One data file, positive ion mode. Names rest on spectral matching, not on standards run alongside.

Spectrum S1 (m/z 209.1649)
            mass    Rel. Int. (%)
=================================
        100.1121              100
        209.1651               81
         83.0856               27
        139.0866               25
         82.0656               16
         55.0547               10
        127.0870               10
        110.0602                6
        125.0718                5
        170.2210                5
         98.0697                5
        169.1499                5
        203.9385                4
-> Composition C12H21N2O+; not identified further. Estimated probability 1.00. Retention 73 s.
Fragment ions: 209.1651 = C12H21N2O+ (precursor); 139.0866 = C7H11N2O+ loss of C5H10; 127.0870 = C6H11N2O+ loss of C6H10; 125.0718 = C6H9N2O+ loss of C6H12; 110.0602 = C6H8NO+ loss of C6H13N; 100.1121 = C6H14N+; 83.0856 = C6H11+; 82.0656 = C5H8N+; 55.0547 = C4H7+

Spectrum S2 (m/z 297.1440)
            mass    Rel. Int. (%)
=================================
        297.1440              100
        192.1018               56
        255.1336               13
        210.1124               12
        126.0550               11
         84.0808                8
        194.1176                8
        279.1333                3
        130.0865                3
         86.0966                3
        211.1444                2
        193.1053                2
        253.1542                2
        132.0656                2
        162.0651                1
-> C14H21N2O5+; most likely C14H20N2O5 as [M+H]+. No structure assigned. Likely class: Carboxylic acids and derivatives. Estimated probability 0.86. Retention 32 s.
Chance of each structure for C14H20N2O5 [M+H]+: CC(=O)NC(CCCCn1cc(O)c(=O)cc1C)C(=O)O (in silico) 10%; CC(=O)NC(CCCCn1ccc(=O)c(O)c1C)C(=O)O (in silico) 5%; CC(=O)NC(CCCCNCC(=O)c1ccco1)C(=O)O (in silico) 3%; not listed 82%
Fragment ions: 297.1440 = C14H21N2O5+ (precursor); 279.1333 = C14H19N2O4+ loss of H2O; 255.1336 = C12H19N2O4+ loss of C2H2O; 211.1444 = C11H19N2O2+ loss of C3H2O3; 210.1124 = C11H16NO3+ loss of C3H5NO2; 194.1176 = C11H16NO2+; 192.1018 = C11H14NO2+; 130.0865 = C6H12NO2+; 126.0550 = C6H8NO2+; 86.0966 = C5H12N+; 84.0808 = C5H10N+

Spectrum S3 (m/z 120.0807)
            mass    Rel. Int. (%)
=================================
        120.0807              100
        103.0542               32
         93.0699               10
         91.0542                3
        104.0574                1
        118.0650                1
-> Composition C8H10N+; not identified further. Estimated probability 1.00. Retention 29 s.
Fragment ions: 120.0807 = C8H10N+ (precursor); 103.0542 = C8H7+ loss of NH3; 93.0699 = C7H9+ loss of HCN; 91.0542 = C7H7+ loss of CH3N

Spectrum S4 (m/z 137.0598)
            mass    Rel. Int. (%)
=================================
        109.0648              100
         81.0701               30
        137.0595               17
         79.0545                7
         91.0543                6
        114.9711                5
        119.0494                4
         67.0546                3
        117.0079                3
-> Composition C8H9O2+; not identified further. Estimated probability 1.00. Retention 164 s.
Fragment ions: 137.0595 = C8H9O2+ (precursor); 109.0648 = C7H9O+ loss of CO; 91.0543 = C7H7+ loss of CH2O2; 81.0701 = C6H9+ loss of C2O2; 79.0545 = C6H7+ loss of C2H2O2

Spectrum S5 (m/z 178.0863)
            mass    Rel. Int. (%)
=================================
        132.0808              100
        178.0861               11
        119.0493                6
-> C10H12NO2+; most likely C10H11NO2 as [M+H]+. No structure assigned. Estimated probability 0.94. Retention 159 s.
Chance of each structure for C10H11NO2 [M+H]+: 1,2,3,4-Tetrahydroisoquinoline-3-carboxylic acid, O=C(O)C1Cc2ccccc2CN1 12%; O=C(O)C1NCCc2ccccc21 3%; not listed 85%
Fragment ions: 178.0861 = C10H12NO2+ (precursor); 132.0808 = C9H10N+ loss of CH2O2; 119.0493 = C8H7O+ loss of C2H5NO

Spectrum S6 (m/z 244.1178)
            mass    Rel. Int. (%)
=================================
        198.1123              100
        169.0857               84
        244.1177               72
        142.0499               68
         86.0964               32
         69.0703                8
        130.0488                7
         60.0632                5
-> C11H18NO5+; most likely C11H17NO5 as [M+H]+. No structure assigned. Estimated probability 0.83. Retention 61 s.
Chance of each structure for C11H17NO5 [M+H]+: CC(C)CC(C(=O)O)N1CC(C(=O)O)CC1=O 37%; CCC(C)C(C(=O)O)N1CC(C(=O)O)CC1=O 5%; not listed 58%
Fragment ions: 244.1177 = C11H18NO5+ (precursor); 198.1123 = C10H16NO3+ loss of CH2O2; 169.0857 = C9H13O3+ loss of C2H5NO2; 142.0499 = C6H8NO3+; 86.0964 = C5H12N+; 69.0703 = C5H9+

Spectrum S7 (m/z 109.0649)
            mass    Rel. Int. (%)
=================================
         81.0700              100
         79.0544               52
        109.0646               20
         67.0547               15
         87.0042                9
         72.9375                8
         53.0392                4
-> Composition C7H9O+; not identified further. Estimated probability 1.00. Retention 144 s.
Fragment ions: 109.0646 = C7H9O+ (precursor); 81.0700 = C6H9+ loss of CO; 79.0544 = C6H7+ loss of CH2O; 67.0547 = C5H7+ loss of C2H2O

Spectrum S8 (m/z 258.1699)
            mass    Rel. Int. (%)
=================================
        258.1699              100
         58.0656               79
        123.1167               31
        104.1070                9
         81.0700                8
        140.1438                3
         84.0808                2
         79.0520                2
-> Composition C13H24NO4+; not identified further. Estimated probability 1.00. Retention 47 s.
Fragment ions: 258.1699 = C13H24NO4+ (precursor); 123.1167 = C9H15+; 104.1070 = C5H14NO+; 81.0700 = C6H9+; 58.0656 = C3H8N+

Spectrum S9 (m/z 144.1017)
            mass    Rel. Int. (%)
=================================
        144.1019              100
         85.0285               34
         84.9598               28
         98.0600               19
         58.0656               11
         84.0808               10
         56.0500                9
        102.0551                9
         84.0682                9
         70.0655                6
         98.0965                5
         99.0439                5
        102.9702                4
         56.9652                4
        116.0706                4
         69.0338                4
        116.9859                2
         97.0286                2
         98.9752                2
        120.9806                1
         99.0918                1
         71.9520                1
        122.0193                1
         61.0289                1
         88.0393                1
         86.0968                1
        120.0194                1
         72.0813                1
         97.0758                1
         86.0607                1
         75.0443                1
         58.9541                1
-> Composition C7H14NO2+; not identified further. Estimated probability 0.91. Retention 25 s.
Fragment ions: 144.1019 = C7H14NO2+ (precursor); 116.0706 = C5H10NO2+ loss of C2H4; 102.0551 = C4H8NO2+ loss of C3H6; 99.0439 = C5H7O2+ loss of C2H7N; 98.0965 = C6H12N+ loss of CH2O2; 98.0600 = C5H8NO+ loss of C2H6O; 85.0285 = C4H5O2+ loss of C3H9N; 84.0808 = C5H10N+ loss of C2H4O2; 70.0655 = C4H8N+ loss of C3H6O2; 69.0338 = C4H5O+ loss of C3H9NO; 58.0656 = C3H8N+ loss of C4H6O2; 56.0500 = C3H6N+ loss of C4H8O2

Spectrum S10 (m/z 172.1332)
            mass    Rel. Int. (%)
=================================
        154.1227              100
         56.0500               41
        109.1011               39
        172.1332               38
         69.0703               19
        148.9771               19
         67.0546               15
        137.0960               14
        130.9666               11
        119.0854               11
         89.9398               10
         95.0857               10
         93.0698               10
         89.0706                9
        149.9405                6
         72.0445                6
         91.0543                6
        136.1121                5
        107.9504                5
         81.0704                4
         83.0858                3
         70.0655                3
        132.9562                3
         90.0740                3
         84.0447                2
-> Level 3: C9H17NO2 | [M+H]+ | gabapentin or isomer | NCC1(CC(=O)O)CCCCC1. (Organic acids and derivatives / Carboxylic acids and derivatives). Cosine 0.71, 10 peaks. Retention 158 s.
Fragment ions: 172.1332 = C9H18NO2+ (precursor); 154.1227 = C9H16NO+ loss of H2O; 137.0960 = C9H13O+ loss of H2O + NH3; 136.1121 = C9H14N+ loss of 2 H2O; 119.0854 = C9H11+ loss of 2 H2O + NH3; 109.1011 = C8H13+ loss of CH5NO2; 95.0857 = C7H11+ loss of C2H7NO2; 93.0698 = C7H9+ loss of C2H9NO2; 91.0543 = C7H7+ loss of C2H11NO2; 81.0704 = C6H9+ loss of C3H9NO2; 67.0546 = C5H7+

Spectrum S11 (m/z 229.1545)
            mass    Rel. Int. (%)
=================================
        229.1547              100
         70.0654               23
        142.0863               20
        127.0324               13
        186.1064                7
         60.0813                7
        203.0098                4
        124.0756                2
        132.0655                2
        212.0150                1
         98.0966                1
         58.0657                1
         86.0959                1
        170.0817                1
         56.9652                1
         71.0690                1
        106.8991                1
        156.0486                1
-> Composition C11H21N2O3+; not identified further. Likely class: Carboxylic acids and derivatives. Estimated probability 0.99. Retention 24 s.
Chance of each structure for C11H20N2O3 [M]+: Tmap, CC(C(=O)N1CCCC1C(=O)[O-])[N+](C)(C)C 30%; not listed 70%
Fragment ions: 229.1547 = C11H21N2O3+ (precursor); 142.0863 = C7H12NO2+ loss of C4H9NO; 132.0655 = C5H10NO3+ loss of C6H11N; 124.0756 = C7H10NO+; 98.0966 = C6H12N+; 70.0654 = C4H8N+; 60.0813 = C3H10N+; 58.0657 = C3H8N+

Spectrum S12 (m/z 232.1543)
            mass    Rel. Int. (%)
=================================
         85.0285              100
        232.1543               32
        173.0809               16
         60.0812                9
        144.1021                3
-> Composition C11H22NO4+; not identified further. Estimated probability 1.00. Retention 35 s.
Fragment ions: 232.1543 = C11H22NO4+ (precursor); 173.0809 = C8H13O4+ loss of C3H9N; 85.0285 = C4H5O2+; 60.0812 = C3H10N+

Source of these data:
Species: Mus musculus
Acquired on: Q Exactive
Social defeat: no (home cage control)
Treatment: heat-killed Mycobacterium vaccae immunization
Time: day 64
Material: blood plasma
Latitude and longitude as deposited: 40.10 N, 107.25 W
Setting: chronic disruption of rhythms
Method: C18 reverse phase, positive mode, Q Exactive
Strain: C57BL/6N
Title: ONR Primary - plasma
MassIVE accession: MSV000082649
